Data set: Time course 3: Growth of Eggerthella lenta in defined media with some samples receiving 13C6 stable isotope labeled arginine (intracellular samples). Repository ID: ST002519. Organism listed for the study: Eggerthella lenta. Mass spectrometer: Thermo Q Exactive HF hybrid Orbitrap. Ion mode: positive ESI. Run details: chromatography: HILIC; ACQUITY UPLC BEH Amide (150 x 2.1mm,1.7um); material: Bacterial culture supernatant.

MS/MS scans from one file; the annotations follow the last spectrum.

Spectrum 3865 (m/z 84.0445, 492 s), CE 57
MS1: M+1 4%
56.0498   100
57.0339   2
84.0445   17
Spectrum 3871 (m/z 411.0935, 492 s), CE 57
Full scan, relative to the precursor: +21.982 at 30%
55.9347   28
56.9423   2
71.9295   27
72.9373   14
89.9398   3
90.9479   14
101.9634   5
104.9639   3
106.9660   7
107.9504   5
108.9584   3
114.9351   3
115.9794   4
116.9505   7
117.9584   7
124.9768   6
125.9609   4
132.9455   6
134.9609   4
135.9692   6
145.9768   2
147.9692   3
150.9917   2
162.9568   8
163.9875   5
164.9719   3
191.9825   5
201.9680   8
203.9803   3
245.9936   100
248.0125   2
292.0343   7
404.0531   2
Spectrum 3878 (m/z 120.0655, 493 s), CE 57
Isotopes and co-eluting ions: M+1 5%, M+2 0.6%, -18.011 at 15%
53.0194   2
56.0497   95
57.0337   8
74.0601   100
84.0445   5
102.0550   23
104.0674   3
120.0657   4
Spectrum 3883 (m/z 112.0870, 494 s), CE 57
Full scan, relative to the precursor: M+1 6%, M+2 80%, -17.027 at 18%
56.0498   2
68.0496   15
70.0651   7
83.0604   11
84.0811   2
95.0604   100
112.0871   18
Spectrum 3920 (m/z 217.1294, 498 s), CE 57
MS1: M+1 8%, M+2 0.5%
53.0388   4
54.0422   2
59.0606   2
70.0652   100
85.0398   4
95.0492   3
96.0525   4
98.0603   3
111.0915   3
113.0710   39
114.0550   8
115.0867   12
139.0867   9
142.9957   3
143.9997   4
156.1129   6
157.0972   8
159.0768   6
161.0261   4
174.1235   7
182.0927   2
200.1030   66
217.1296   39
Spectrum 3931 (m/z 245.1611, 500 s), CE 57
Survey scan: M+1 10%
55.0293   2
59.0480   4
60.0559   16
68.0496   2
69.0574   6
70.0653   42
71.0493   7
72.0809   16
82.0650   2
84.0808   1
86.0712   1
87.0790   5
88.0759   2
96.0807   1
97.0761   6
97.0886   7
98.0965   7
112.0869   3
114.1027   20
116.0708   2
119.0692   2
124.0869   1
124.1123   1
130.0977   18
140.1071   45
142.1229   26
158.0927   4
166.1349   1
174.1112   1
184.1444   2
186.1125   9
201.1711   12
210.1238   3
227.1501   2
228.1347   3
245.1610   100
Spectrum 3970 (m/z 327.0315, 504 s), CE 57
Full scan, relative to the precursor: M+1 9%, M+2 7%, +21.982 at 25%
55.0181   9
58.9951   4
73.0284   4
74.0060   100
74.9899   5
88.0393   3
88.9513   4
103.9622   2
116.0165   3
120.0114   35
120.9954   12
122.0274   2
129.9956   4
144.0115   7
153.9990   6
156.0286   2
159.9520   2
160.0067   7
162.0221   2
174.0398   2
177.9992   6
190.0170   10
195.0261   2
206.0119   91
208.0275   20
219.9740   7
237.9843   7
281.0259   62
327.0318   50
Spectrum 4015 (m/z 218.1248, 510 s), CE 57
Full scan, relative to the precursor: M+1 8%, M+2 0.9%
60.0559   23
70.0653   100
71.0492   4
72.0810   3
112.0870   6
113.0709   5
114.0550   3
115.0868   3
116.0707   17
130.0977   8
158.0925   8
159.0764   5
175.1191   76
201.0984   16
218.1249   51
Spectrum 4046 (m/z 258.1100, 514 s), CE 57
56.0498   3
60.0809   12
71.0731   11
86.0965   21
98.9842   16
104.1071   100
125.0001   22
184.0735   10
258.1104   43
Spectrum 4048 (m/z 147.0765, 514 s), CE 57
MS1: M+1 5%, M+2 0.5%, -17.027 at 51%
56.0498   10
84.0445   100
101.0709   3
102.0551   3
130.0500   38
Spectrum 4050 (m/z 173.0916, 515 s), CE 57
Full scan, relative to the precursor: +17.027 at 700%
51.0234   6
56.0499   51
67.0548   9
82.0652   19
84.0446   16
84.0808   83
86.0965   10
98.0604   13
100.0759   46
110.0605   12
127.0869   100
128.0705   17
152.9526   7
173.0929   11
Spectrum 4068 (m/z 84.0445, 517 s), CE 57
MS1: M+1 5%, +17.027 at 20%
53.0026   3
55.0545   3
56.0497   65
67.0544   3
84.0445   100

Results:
3865 (84.0445): Composition C4H6NO+; not identified further.
Fragment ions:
84.0445 C4H6NO+ precursor
56.0498 C3H6N+ (loss of CO)
3871 (411.0935): Unknown.
3878 (120.0655): Ion C4H10NO3+, likely [M+H]+ of C4H9NO3; structure open.
Fragment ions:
120.0657 C4H10NO3+ precursor
102.0550 C4H8NO2+ (loss of H2O)
84.0445 C4H6NO+ (loss of 2 H2O)
74.0601 C3H8NO+ (loss of CH2O2)
57.0337 C3H5O+ (loss of CH5NO2)
56.0497 C3H6N+ (loss of CH2O2 + H2O)
Chance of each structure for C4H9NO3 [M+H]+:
threonine, CC(O)C(N)C(=O)O: 16%
something else: 84%
3883 (112.0870): Composition C5H10N3+; not identified further.
Fragment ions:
112.0871 C5H10N3+ precursor
95.0604 C5H7N2+ (loss of NH3)
83.0604 C4H7N2+ (loss of CH3N)
70.0651 C4H8N+ (loss of CH2N2)
68.0496 C4H6N+ (loss of CH4N2)
3920 (217.1294): Ion C8H17N4O3+, likely [M+H]+ of C8H16N4O3; structure open. Likely class: Carboxylic acids and derivatives.
Fragment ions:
217.1296 C8H17N4O3+ precursor
200.1030 C8H14N3O3+ (loss of NH3)
174.1235 C7H16N3O2+ (loss of HNCO)
159.0768 C6H11N2O3+ (loss of C2H6N2)
157.0972 C7H13N2O2+ (loss of CH4N2O)
156.1129 C7H14N3O+ (loss of CH3NO2)
139.0867 C7H11N2O+ (loss of CH6N2O2)
115.0867 C5H11N2O+
114.0550 C5H8NO2+
113.0710 C5H9N2O+
70.0652 C4H8N+
3931 (245.1611): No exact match. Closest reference: Octopine, CC(NC(CCCN=C(N)N)C(=O)O)C(=O)O ([M+H]+ 247.1401), shifted by -1.9793 (+CH2 -O). Likely C10H20N4O3, observed as [M+H]+. The scaffold is a hypothesis.
Fragment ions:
245.1610 C10H21N4O3+ precursor
228.1347 C10H18N3O3+ (loss of NH3)
227.1501 C10H19N4O2+ (loss of H2O)
186.1125 C9H16NO3+ (loss of CH5N3)
158.0927 C6H12N3O2+ (loss of C4H9NO)
142.1229 C8H16NO+
140.1071 C8H14NO+
130.0977 C5H12N3O+
116.0708 C5H10NO2+
114.1027 C5H12N3+
112.0869 C5H10N3+
98.0965 C6H12N+
97.0761 C5H9N2+
72.0809 C4H10N+
70.0653 C4H8N+
3970 (327.0315): Ion C9H15N2O7S2+, likely [M+H]+ of C9H14N2O7S2; structure open.
Fragment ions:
327.0318 C9H15N2O7S2+ precursor
281.0259 C8H13N2O5S2+ (loss of CH2O2)
237.9843 C6H8NO5S2+ (loss of C3H7NO2)
219.9740 C6H6NO4S2+
208.0275 C6H10NO5S+
206.0119 C6H8NO5S+
190.0170 C6H8NO4S+
160.0067 C5H6NO3S+
144.0115 C5H6NO2S+
120.9954 C3H5O3S+
120.0114 C3H6NO2S+
88.9513 C2HS2+
74.9899 C2H3OS+
74.0060 C2H4NS+
58.9951 C2H3S+
55.0181 C3H3O+
Chance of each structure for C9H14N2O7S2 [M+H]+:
NC(CSSCC(NC(=O)CC(=O)O)C(=O)O)C(=O)O (in silico): 8%
NC(CSSCC(N)C(=O)OCC(=O)C(=O)O)C(=O)O (in silico): 7%
something else: 85%
4015 (218.1248): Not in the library, but it fragments like Valylarginine (CC(C)C(N)C(=O)NC(CCCN=C(N)N)C(=O)O) offset by -56.0626 = -C4H8. Formula C7H15N5O3, [M+H]+. The formula is firmer than the structure.
Fragment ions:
218.1249 C7H16N5O3+ precursor
201.0984 C7H13N4O3+ (loss of NH3)
175.1191 C6H15N4O2+ (loss of HNCO)
159.0764 C6H11N2O3+ (loss of CH5N3)
158.0925 C6H12N3O2+ (loss of CH4N2O)
130.0977 C5H12N3O+ (loss of C2H4N2O2)
116.0707 C5H10NO2+
115.0868 C5H11N2O+
113.0709 C5H9N2O+
112.0870 C5H10N3+
72.0810 C4H10N+
70.0653 C4H8N+
4046 (258.1100): [M+H]+ of Glycero-3-phosphocholine (C8H20NO6P); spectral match. C[N+](C)(C)CCOP(=O)([O-])OCC(O)CO.
Fragment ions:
258.1104 C8H21NO6P+ precursor
184.0735 C5H15NO4P+ (loss of C3H6O2)
125.0001 C2H6O4P+
104.1071 C5H14NO+
98.9842 H4O4P+
86.0965 C5H12N+
60.0809 C3H10N+
56.0498 C3H6N+
4048 (147.0765): [M+H]+, C5H10N2O3, N=C(O)CCC(N)C(=O)O, Glutamine [level 2].
Fragment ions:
130.0500 C5H8NO3+ (loss of NH3)
102.0551 C4H8NO2+ (loss of CH3NO)
101.0709 C4H9N2O+ (loss of CH2O2)
84.0445 C4H6NO+ (loss of CH5NO2)
56.0498 C3H6N+ (loss of C2H5NO3)
4050 (173.0916): Composition C7H13N2O3+; not identified further.
Fragment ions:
173.0929 C7H13N2O3+ precursor
128.0705 C6H10NO2+ (loss of CH3NO)
127.0869 C6H11N2O+ (loss of CH2O2)
110.0605 C6H8NO+ (loss of CH5NO2)
100.0759 C5H10NO+ (loss of C2H3NO2)
98.0604 C5H8NO+ (loss of C2H5NO2)
86.0965 C5H12N+ (loss of C2HNO3)
84.0808 C5H10N+ (loss of C2H3NO3)
84.0446 C4H6NO+ (loss of C3H7NO2)
82.0652 C5H8N+ (loss of C2H5NO3)
67.0548 C5H7+
56.0499 C3H6N+
51.0234 C4H3+
4068 (84.0445): Composition C4H6NO+; not identified further. May be an in-source fragment.
Fragment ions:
84.0445 C4H6NO+ precursor
56.0497 C3H6N+ (loss of CO)
53.0026 C3HO+ (loss of CH5N)
